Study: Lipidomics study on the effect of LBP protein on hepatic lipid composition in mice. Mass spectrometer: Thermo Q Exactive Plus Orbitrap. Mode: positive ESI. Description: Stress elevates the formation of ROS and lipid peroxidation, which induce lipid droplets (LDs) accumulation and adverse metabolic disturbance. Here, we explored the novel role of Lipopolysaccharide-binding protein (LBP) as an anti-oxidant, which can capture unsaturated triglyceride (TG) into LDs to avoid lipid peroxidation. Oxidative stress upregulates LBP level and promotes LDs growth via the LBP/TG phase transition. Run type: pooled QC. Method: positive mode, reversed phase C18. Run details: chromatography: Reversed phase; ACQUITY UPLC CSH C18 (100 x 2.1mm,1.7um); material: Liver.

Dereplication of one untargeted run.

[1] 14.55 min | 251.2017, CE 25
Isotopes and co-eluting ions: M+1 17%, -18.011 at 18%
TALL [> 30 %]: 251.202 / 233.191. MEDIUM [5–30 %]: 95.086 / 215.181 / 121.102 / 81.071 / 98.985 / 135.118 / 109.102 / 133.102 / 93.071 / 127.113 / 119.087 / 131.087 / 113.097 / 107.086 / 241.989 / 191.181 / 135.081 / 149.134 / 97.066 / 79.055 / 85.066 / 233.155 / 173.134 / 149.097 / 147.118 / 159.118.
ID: Assigned ions: 233.191 C16H25O+, 215.181 C16H23+, 121.102 C9H13+, 95.086 C7H11+. The ion is C16H27O2+.

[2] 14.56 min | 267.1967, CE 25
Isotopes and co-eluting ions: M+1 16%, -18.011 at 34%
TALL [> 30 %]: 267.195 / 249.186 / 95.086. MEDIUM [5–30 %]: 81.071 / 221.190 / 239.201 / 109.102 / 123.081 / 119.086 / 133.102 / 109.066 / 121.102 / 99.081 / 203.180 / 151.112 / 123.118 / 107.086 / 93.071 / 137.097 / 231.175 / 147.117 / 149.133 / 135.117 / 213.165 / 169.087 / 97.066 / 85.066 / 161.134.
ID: Main product ions: 249.186 C16H25O2+, 95.086 C7H11+, 81.071 C6H9+. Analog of FA 18:2;O; mass difference -30.0470, -C2H6. Ion C16H27O3+, neutral C16H26O3. Treat the relationship as a lead only.

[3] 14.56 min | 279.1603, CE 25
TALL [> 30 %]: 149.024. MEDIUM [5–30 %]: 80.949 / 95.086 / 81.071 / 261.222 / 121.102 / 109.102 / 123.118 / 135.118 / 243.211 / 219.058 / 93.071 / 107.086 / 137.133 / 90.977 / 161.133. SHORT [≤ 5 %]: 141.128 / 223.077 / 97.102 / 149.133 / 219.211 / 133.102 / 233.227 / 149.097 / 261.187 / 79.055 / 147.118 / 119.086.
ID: Fragment formulas: 149.024 C8H5O3+, 95.086 C7H11+. Ion C16H23O4+, likely [M+H]+ of C16H22O4; structure open.
Possible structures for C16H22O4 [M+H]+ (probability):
- Dibutyl phthalate, CCCCOC(=O)c1ccccc1C(=O)OCCCC (0.30)
- Diisobutyl phthalate, CC(C)COC(=O)c1ccccc1C(=O)OCC(C)C (0.10)
- Octyl hydrogen phthalate, CCCCCCCCOC(=O)c1ccccc1C(=O)O (0.06)
- Di-tert-butyl phthalate, CC(C)(C)OC(=O)c1ccccc1C(=O)OC(C)(C)C (0.04)
- MEHP, CCCCC(CC)COC(=O)c1ccccc1C(=O)O (0.04)
- none of these (0.46)

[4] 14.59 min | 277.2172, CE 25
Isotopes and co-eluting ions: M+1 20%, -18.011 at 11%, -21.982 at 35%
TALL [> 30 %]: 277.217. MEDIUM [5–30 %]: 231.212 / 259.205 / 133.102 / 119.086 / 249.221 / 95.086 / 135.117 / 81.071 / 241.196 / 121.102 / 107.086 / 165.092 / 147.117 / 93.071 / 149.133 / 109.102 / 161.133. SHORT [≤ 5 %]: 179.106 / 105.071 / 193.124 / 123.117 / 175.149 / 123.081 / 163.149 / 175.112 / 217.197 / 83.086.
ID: Peaks explained: 231.212 C17H27+, 133.102 C10H13+. The ion is C18H29O2+.

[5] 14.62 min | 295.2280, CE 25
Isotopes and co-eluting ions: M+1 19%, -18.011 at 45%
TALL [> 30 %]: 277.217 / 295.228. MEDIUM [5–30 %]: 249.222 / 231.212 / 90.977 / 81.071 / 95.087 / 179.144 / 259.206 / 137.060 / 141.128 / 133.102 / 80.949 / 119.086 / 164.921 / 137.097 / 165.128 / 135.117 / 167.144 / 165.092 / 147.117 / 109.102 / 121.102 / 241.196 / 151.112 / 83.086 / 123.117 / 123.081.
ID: Fragments: 277.217 C18H29O2+, 231.212 C17H27+, 95.087 C7H11+, 81.071 C6H9+. The ion is C18H31O3+.

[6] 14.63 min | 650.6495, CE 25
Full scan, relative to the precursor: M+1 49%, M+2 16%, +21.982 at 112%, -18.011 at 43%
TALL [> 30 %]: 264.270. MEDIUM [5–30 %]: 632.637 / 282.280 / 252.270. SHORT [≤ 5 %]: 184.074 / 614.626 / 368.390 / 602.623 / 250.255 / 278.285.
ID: Assigned ions: 632.637 C42H82NO2+, 264.270 C18H34N+. Head-group and chain ions give ceramide: Cer 18:1;O2/24:0, C42H83NO3, [M+H]+.

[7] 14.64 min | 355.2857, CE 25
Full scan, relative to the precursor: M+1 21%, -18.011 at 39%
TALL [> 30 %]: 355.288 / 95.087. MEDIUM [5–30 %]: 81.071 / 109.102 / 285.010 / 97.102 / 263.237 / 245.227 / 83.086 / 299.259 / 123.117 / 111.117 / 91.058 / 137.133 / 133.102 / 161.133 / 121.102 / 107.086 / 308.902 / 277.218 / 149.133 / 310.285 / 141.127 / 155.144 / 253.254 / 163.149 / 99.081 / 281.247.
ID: Fragment formulas: 299.259 C18H35O3+, 109.102 C8H13+, 97.102 C7H13+, 95.087 C7H11+, 83.086 C6H11+, 81.071 C6H9+. The ion is C21H39O4+.

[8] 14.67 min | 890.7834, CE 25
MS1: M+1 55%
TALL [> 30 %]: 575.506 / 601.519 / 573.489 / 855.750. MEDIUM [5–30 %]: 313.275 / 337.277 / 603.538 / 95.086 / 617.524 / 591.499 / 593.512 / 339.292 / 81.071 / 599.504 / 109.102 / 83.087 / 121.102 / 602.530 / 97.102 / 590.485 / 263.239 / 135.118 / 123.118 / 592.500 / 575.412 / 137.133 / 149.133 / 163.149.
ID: Fragment formulas: 855.750 C55H99O6+, 603.538 C39H71O4+, 575.506 C37H67O4+, 337.277 C21H37O3+. Ion formula probably C55H104NO7+.

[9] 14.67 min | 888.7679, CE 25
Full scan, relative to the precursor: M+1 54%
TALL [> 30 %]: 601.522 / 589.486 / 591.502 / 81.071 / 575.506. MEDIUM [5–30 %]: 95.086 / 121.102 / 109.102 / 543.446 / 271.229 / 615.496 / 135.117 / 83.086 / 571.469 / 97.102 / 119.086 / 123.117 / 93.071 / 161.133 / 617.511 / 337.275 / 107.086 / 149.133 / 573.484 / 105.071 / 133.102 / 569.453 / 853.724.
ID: Ion C55H102NO7+, likely [M+NH4]+ of C55H98O7; structure open.

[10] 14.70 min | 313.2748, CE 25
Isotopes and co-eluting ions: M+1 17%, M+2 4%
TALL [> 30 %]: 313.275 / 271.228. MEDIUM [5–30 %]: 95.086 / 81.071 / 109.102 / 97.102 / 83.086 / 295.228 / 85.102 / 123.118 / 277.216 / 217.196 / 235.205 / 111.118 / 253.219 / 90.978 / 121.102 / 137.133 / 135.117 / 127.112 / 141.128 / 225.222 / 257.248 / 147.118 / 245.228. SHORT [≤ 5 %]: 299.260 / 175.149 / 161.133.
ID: Fragments: 271.228 C16H31O3+, 95.086 C7H11+. The ion is C19H37O3+.

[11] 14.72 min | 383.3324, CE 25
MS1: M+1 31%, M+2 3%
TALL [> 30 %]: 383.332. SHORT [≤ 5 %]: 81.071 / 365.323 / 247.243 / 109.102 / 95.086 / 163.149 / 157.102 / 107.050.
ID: Assigned ions: 365.323 C27H41+, 109.102 C8H13+, 81.071 C6H9+. The ion is C27H43O+.

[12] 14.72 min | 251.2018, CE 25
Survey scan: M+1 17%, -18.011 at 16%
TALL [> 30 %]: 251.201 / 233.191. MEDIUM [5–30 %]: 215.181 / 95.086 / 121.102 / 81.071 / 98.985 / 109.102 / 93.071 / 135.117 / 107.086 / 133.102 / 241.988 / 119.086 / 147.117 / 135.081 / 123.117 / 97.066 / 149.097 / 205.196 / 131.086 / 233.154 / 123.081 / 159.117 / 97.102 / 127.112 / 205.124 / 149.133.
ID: Fragments: 233.191 C16H25O+, 215.181 C16H23+, 121.102 C9H13+, 109.102 C8H13+, 95.086 C7H11+, 81.071 C6H9+. The ion is C16H27O2+.
